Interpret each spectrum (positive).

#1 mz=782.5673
71.0722:4 83.0827:4 86.0957:26[C5H12N+] 109.1032:4 146.9828:81 162.9541:8 184.0739:100 283.0498:4 577.5142:11[C35H70NaO4+] 579.5267:4 599.5024:30 600.5057:11 601.5065:6 723.4927:29[C39H73NaO8P+ loss of C3H9N] 724.4927:22 725.4956:13 726.5140:4 782.5657:36[precursor]
Identity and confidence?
The ion is C42H82NNaO8P+. Likely class: Glycerophospholipids. RT 16.4 min.

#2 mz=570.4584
87.0430:5[C4H7O2+] 89.0594:100[C4H9O2+] 90.0621:7 95.0854:3 131.0682:4 133.0852:94[C6H13O3+] 177.1117:30[C8H17O4+] 178.1157:4 193.0861:5[C11H13O3+] 221.1379:5[C10H21O5+] 371.2274:22[C16H35O9+] 372.2296:5
What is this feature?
Likely formula C29H60O9 ([M+NH4]+, ion C29H64NO9+). Likely class: Organooxygen compounds. RT 16.4 min.
Structure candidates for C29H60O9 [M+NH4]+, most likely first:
CCCCCCCCCCCC(C)OCCOCCOCCOCCOCCOCCOCCOCCO (26%)
CCCCCCCCCCCCCOCCOCCOCCOCCOCCOCCOCCOCCO (14%)
CCCCCCCCCCC(CC)OCCOCCOCCOCCOCCOCCOCCOCCO (in silico) (4%)
CCCCCCC(CCCCCC)OCCOCCOCCOCCOCCOCCOCCOCCO (in silico) (3%)
something else (53%)

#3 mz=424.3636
57.0697:32[C4H9+] 60.0805:24 71.0854:29[C5H11+] 73.0639:11[C4H9O+] 85.0283:96[C4H5O2+] 85.1004:16[C6H13+] 86.0290:6 89.0598:100 90.0610:7 97.0990:6 111.1127:4 133.0854:45 134.0900:6 144.1018:4 177.1121:13 239.1443:13 265.2472:4 367.2772:6
Which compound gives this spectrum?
The ion is C22H50NO6+. Likely class: Organooxygen compounds. RT 16.1 min.

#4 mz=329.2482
67.0545:28[C5H7+] 81.0694:47[C6H9+] 91.0541:32[C7H7+] 93.0694:32[C7H9+] 95.0850:35[C7H11+] 119.0833:31 121.0980:28 133.1006:63[C10H13+] 135.1171:22[C10H15+] 145.1020:41[C11H13+] 147.1175:22[C11H15+] 157.1037:26 159.1186:20 163.1483:31[C12H19+] 173.1323:20[C13H17+] 175.1493:23 187.1482:22[C14H19+] 329.2454:100[precursor]
Identity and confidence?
The ion is C22H33O2+. RT 16.1 min.

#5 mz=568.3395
60.0799:6[C3H10N+] 86.0962:13[C5H12N+] 89.0592:4 104.1072:77[C5H14NO+] 184.0728:100[C5H15NO4P+] 185.0788:7 550.3299:6[C30H49NO6P+ loss of H2O] 568.3376:16[precursor]
What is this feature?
Fragments are those of a lysophosphatidylcholine. Mass fits LPC 22:6, C30H50NO7P, as [M+H]+. RT 21.9 min.

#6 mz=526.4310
89.0596:100 90.0638:4 104.1049:3 131.0686:4 133.0855:93 134.0897:9 177.1126:29 239.1477:5[C10H23O6+] 283.1738:3 327.1996:37 328.2090:5
Annotation?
Likely formula C27H56O8 ([M+NH4]+, ion C27H60NO8+). Likely class: Organooxygen compounds. RT 16.4 min.
Structure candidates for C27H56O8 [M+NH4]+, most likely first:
CCCCCCCCCCCCCOCCOCCOCCOCCOCCOCCOCCO (19%)
CCCCCCCCCCCC(C)OCCOCCOCCOCCOCCOCCOCCO (in silico) (10%)
something else (71%)

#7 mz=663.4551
57.0694:6 327.0750:4 383.1383:5 384.1414:4 439.1997:16 495.2652:94[C30H40O4P+] 496.2683:26 497.2742:5 551.3275:100[C34H48O4P+] 552.3312:37 553.3366:13 554.3320:4 607.3919:69[C38H56O4P+ loss of C4H8] 608.3915:33 609.3903:7 663.4487:15[precursor]
Best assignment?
[M+H]+ of Tris(2,4-di-tert-butylphenyl)phosphate (C42H63O4P); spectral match. CC(C)(C)c1cc(C(C)(C)C)ccc1OP(=O)(Oc1ccc(C(C)(C)C)cc1C(C)(C)C)Oc1ccc(C(C)(C)C)cc1C(C)(C)C. Compound class: Organic phosphoric acids and derivatives. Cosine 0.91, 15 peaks. RT 16.8 min.

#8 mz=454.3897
57.0676:4 60.0815:13[C3H10N+] 71.0843:7 85.0281:100[C4H5O2+] 85.1024:5 86.0295:6 95.0853:4 97.0996:4 116.0614:4 125.0935:4 144.1023:3 157.0474:3 159.1187:3 200.1125:4 283.1910:3 312.2185:5 313.2736:6[C19H37O3+] 454.3890:65[precursor]
What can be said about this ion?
The ion is C27H52NO4+. Likely class: Fatty Acyls. RT 16.8 min.

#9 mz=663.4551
57.0695:3 85.0998:3 383.1402:4[C22H24O4P+] 439.2025:16[C26H32O4P+] 440.2080:3 495.2669:67[C30H40O4P+] 496.2681:23 551.3289:100[C34H48O4P+] 552.3306:34 553.3350:7 607.3882:58[C38H56O4P+ loss of C4H8] 608.3961:34[C38H57O4P+•] 609.3883:12 663.4547:28[precursor]
Which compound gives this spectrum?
[M+H]+ of Tris(2,4-di-tert-butylphenyl)phosphate (C42H63O4P); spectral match. CC(C)(C)c1ccc(OP(=O)(Oc2ccc(C(C)(C)C)cc2C(C)(C)C)Oc2ccc(C(C)(C)C)cc2C(C)(C)C)c(C(C)(C)C)c1. (Organic acids and derivatives > Organic phosphoric acids and derivatives). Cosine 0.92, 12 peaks. RT 16.3 min.

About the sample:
MS platform: 6545 Q-TOF LC/MS
Sample metadata: run type: pooled QC
Study: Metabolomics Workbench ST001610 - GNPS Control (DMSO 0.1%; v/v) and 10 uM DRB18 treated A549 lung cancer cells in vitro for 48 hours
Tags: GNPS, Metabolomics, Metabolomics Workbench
